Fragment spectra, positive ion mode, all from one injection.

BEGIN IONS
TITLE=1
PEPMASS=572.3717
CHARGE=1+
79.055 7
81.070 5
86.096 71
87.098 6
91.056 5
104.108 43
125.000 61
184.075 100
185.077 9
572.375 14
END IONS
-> Level 3: LPC 22:4 | C30H54NO7P | [M+H]+. Observed at 221 s.
Assigned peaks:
572.375 = C30H55NO7P+ (precursor)
104.108 = C5H14NO+
91.056 = C7H7+
86.096 = C5H12N+
81.070 = C6H9+
79.055 = C6H7+

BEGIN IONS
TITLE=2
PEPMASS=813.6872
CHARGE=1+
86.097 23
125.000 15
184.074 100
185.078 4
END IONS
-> [M+H]+ of SM 42:2;O2, C47H93N2O6P (rule-based lipid annotation). Observed at 222 s.
Assigned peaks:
86.097 = C5H12N+

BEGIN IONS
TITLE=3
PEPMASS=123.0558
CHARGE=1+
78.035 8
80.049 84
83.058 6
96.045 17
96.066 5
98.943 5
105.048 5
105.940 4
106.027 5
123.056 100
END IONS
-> Ion formula C6H7N2O+; adduct and structure open. Class: Pyridines and derivatives. (p = 1.00). Observed at 231 s.
Assigned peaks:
123.056 = C6H7N2O+ (precursor)
106.027 = C6H4NO+ loss of NH3
96.045 = C5H6NO+ loss of HCN
80.049 = C5H6N+ loss of HNCO
78.035 = C5H4N+ loss of CH3NO

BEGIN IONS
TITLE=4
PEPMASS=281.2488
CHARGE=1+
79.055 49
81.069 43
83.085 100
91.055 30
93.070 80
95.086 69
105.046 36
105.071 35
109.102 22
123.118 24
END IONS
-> Ion formula C18H33O2+; adduct and structure open. (p = 0.96). Observed at 232 s.
Assigned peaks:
123.118 = C9H15+
109.102 = C8H13+
105.071 = C8H9+
95.086 = C7H11+
93.070 = C7H9+
91.055 = C7H7+
83.085 = C6H11+
81.069 = C6H9+
79.055 = C6H7+

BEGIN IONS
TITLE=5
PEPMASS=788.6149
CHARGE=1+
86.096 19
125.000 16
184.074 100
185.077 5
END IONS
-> [M+H]+ of PC 36:1, C44H86NO8P (rule-based lipid annotation). Observed at 234 s.
Assigned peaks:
86.096 = C5H12N+

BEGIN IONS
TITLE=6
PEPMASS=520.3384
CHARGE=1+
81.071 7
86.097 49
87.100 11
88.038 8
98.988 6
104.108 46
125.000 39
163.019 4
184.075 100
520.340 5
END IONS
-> Level 3: LPC 18:2 | C26H50NO7P | [M+H]+. Observed at 238 s.
Assigned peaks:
520.340 = C26H51NO7P+ (precursor)
104.108 = C5H14NO+
88.038 = C3H6NO2+
86.097 = C5H12N+
81.071 = C6H9+

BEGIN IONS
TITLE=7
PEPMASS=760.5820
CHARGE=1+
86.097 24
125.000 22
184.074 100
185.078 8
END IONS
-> Lipid: PC 34:1 (C42H82NO8P, [M+H]+). Sum composition; the individual chains are not resolved. Observed at 241 s.
Assigned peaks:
86.097 = C5H12N+

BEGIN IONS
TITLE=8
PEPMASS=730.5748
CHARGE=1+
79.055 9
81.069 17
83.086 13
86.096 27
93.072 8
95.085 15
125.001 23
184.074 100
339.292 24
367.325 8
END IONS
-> Ion formula C41H81NO7P+; adduct and structure open. Class: Glycerophospholipids. (p = 0.99). Observed at 245 s.
Assigned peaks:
339.292 = C21H39O3+
95.085 = C7H11+
93.072 = C7H9+
86.096 = C5H12N+
83.086 = C6H11+
81.069 = C6H9+
79.055 = C6H7+

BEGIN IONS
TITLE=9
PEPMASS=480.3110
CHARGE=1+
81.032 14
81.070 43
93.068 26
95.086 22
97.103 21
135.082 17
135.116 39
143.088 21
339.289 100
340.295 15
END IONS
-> lysophosphatidylethanolamine; LPE 18:1; C23H46NO7P; [M+H]+. Observed at 251 s.
Assigned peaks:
339.289 = C21H39O3+
143.088 = C11H11+
135.116 = C10H15+
135.082 = C9H11O+
97.103 = C7H13+
95.086 = C7H11+
81.070 = C6H9+

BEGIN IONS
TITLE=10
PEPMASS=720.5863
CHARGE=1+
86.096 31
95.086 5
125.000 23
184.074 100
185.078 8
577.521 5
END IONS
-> Level 3: PC O-32:0 | C40H82NO7P | [M+H]+. Sum composition; the individual chains are not resolved. Observed at 269 s.
Assigned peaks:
577.521 = C37H69O4+
95.086 = C7H11+
86.096 = C5H12N+

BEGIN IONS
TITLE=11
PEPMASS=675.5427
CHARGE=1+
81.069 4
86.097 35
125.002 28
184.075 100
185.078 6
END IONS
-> SM 32:1;O2, C37H75N2O6P, [M+H]+; sphingomyelin by its class-specific fragments. Observed at 275 s.
Assigned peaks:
86.097 = C5H12N+
81.069 = C6H9+

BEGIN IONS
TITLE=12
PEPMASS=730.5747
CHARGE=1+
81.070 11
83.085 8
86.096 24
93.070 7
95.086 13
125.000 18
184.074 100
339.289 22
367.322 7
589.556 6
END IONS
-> Ion formula C41H81NO7P+; adduct and structure open. (p = 0.99). Observed at 290 s.
Assigned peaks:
589.556 = C39H73O3+
367.322 = C23H43O3+
339.289 = C21H39O3+
95.086 = C7H11+
93.070 = C7H9+
86.096 = C5H12N+
83.085 = C6H11+
81.070 = C6H9+

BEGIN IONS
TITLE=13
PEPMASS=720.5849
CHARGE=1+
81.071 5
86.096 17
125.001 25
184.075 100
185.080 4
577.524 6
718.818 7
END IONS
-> Ion formula C40H83NO7P+; adduct and structure open. (p = 1.00). Observed at 292 s.
Assigned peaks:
577.524 = C37H69O4+
86.096 = C5H12N+
81.071 = C6H9+

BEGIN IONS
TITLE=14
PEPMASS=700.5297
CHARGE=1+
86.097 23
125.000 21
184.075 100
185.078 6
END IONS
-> Best ion formula, uncertain: C39H75NO7P+. (p = 0.53). Observed at 302 s.
Assigned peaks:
86.097 = C5H12N+

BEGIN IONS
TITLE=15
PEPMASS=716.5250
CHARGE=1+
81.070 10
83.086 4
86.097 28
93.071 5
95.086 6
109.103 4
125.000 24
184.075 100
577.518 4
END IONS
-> Ion formula C39H75NO8P+; adduct and structure open. (p = 0.99). Observed at 316 s.
Assigned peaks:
109.103 = C8H13+
95.086 = C7H11+
93.071 = C7H9+
86.097 = C5H12N+
83.086 = C6H11+
81.070 = C6H9+

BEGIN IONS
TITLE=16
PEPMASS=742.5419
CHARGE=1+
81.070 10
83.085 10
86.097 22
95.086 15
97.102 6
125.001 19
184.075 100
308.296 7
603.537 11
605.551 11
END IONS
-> Ion formula C41H77NO8P+; adduct and structure open. Class: Glycerophospholipids. (p = 1.00). Observed at 325 s.
Assigned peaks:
605.551 = C39H73O4+
603.537 = C39H71O4+
308.296 = C20H38NO+
97.102 = C7H13+
95.086 = C7H11+
86.097 = C5H12N+
83.085 = C6H11+
81.070 = C6H9+

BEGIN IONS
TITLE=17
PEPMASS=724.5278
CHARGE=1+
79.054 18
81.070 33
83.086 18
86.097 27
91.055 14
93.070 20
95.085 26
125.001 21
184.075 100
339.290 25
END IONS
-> Ion formula C41H75NO7P+; adduct and structure open. Class: Glycerophospholipids. (p = 0.92). Observed at 341 s.
Assigned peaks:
339.290 = C21H39O3+
95.085 = C7H11+
93.070 = C7H9+
91.055 = C7H7+
86.097 = C5H12N+
83.086 = C6H11+
81.070 = C6H9+
79.054 = C6H7+

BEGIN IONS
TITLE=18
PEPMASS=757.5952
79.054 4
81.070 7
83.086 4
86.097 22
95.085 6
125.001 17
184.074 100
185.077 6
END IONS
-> Not annotated. Observed at 348 s.

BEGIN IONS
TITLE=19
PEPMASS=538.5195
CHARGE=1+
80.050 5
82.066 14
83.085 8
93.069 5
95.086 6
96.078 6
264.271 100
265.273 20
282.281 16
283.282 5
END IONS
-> [M+H]+ of Cer 18:1;O2/16:0, C34H67NO3 (rule-based lipid annotation). Observed at 358 s.
Assigned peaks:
282.281 = C18H36NO+
264.271 = C18H34N+
95.086 = C7H11+
93.069 = C7H9+
83.085 = C6H11+
82.066 = C5H8N+
80.050 = C5H6N+

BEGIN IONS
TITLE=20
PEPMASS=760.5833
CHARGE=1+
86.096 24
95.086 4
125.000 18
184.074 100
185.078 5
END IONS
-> PC 34:1, C42H82NO8P, [M+H]+; phosphatidylcholine by its class-specific fragments. Observed at 359 s.
Assigned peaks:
95.086 = C7H11+
86.096 = C5H12N+

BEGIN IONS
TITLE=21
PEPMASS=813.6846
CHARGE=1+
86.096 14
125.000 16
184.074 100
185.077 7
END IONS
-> sphingomyelin; SM 42:2;O2; C47H93N2O6P; [M+H]+. Observed at 408 s.
Assigned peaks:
86.096 = C5H12N+

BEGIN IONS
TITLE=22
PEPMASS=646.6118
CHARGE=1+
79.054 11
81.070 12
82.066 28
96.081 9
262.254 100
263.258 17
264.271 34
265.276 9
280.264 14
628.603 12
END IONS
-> Level 3: Cer 42:3;O2 | C42H79NO3 | [M+H]+. Observed at 413 s.
Assigned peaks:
628.603 = C42H78NO2+ loss of H2O
280.264 = C18H34NO+
264.271 = C18H34N+
262.254 = C18H32N+
96.081 = C6H10N+
82.066 = C5H8N+
81.070 = C6H9+
79.054 = C6H7+

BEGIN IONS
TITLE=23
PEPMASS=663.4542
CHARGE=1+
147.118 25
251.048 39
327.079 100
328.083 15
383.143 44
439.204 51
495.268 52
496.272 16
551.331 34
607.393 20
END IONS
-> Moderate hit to Tris(2,4-di-tert-butylphenyl)phosphate, CC(C)(C)c1ccc(OP(=O)(Oc2ccc(C(C)(C)C)cc2C(C)(C)C)Oc2ccc(C(C)(C)C)cc2C(C)(C)C)c(C(C)(C)C)c1; C42H63O4P as [M+H]+. The formula is firmer than the structure. Compound class: Organic acids and derivatives / Organic phosphoric acids and derivatives. Observed at 420 s.
Assigned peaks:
607.393 = C38H56O4P+ loss of C4H8
551.331 = C34H48O4P+
495.268 = C30H40O4P+
439.204 = C26H32O4P+
383.143 = C22H24O4P+

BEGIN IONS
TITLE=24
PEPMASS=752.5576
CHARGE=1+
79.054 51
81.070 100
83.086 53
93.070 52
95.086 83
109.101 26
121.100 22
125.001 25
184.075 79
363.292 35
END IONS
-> Best ion formula, uncertain: C43H79NO7P+. Class: Glycerophospholipids. (p = 0.78). Observed at 430 s.
Assigned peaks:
363.292 = C23H39O3+
121.100 = C9H13+
109.101 = C8H13+
95.086 = C7H11+
93.070 = C7H9+
83.086 = C6H11+
81.070 = C6H9+
79.054 = C6H7+

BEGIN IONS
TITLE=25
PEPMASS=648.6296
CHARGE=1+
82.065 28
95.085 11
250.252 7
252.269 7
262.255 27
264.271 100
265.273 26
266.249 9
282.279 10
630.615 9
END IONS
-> Head-group and chain ions give ceramide: Cer 18:1;O2/24:1, C42H81NO3, [M+H]+. Observed at 438 s.
Assigned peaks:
630.615 = C42H80NO2+ loss of H2O
282.279 = C18H36NO+
266.249 = C17H32NO+
264.271 = C18H34N+
262.255 = C18H32N+
252.269 = C17H34N+
250.252 = C17H32N+
95.085 = C7H11+
82.065 = C5H8N+

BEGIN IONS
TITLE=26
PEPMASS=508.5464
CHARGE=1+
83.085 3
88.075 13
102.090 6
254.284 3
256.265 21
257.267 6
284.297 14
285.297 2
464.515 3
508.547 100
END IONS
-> Likely formula C34H69NO ([M+H]+, ion C34H70NO+). Class: Fatty Acyls. (p = 0.94). Observed at 440 s.
Assigned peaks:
508.547 = C34H70NO+ (precursor)
464.515 = C32H66N+ loss of C2H4O
284.297 = C18H38NO+
256.265 = C16H34NO+
254.284 = C17H36N+
102.090 = C5H12NO+
88.075 = C4H10NO+
83.085 = C6H11+
Chance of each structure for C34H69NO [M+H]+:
N-octadecylhexadecanamide, CCCCCCCCCCCCCCCCCCNC(=O)CCCCCCCCCCCCCCC (51%)
N-hexadecyloctadecanamide, CCCCCCCCCCCCCCCCCC(=O)NCCCCCCCCCCCCCCCC (10%)
not listed (39%)

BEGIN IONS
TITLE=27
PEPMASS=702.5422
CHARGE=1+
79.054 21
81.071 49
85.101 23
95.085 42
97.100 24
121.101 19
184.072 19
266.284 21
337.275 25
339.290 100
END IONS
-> Ion formula C39H77NO7P+; adduct and structure open. Class: Glycerophospholipids. (p = 0.99). Observed at 512 s.
Assigned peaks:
339.290 = C21H39O3+
337.275 = C21H37O3+
266.284 = C18H36N+
121.101 = C9H13+
97.100 = C7H13+
95.085 = C7H11+
85.101 = C6H13+
81.071 = C6H9+
79.054 = C6H7+

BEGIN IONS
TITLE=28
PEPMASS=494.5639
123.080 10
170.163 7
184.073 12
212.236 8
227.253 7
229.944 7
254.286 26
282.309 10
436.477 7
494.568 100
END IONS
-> No annotation. Observed at 515 s.

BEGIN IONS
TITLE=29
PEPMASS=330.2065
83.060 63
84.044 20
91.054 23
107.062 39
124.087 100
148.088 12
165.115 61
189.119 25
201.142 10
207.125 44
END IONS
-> No annotation. Observed at 521 s.

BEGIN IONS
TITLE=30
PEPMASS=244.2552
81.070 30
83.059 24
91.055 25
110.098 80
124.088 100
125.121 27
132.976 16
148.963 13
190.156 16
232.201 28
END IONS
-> No annotation. Observed at 529 s.

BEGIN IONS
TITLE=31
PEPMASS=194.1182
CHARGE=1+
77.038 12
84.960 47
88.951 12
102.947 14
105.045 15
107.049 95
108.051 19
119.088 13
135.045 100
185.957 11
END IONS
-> Ion formula C11H16NO2+; adduct and structure open. (p = 0.97). Observed at 607 s.
Assigned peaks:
135.045 = C8H7O2+ loss of C3H9N
107.049 = C7H7O+ loss of C4H9NO
77.038 = C6H5+

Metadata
Listed for the study as a whole: Mus musculus, Trypanosoma cruzi
Mass spectrometer: maXis
Preparation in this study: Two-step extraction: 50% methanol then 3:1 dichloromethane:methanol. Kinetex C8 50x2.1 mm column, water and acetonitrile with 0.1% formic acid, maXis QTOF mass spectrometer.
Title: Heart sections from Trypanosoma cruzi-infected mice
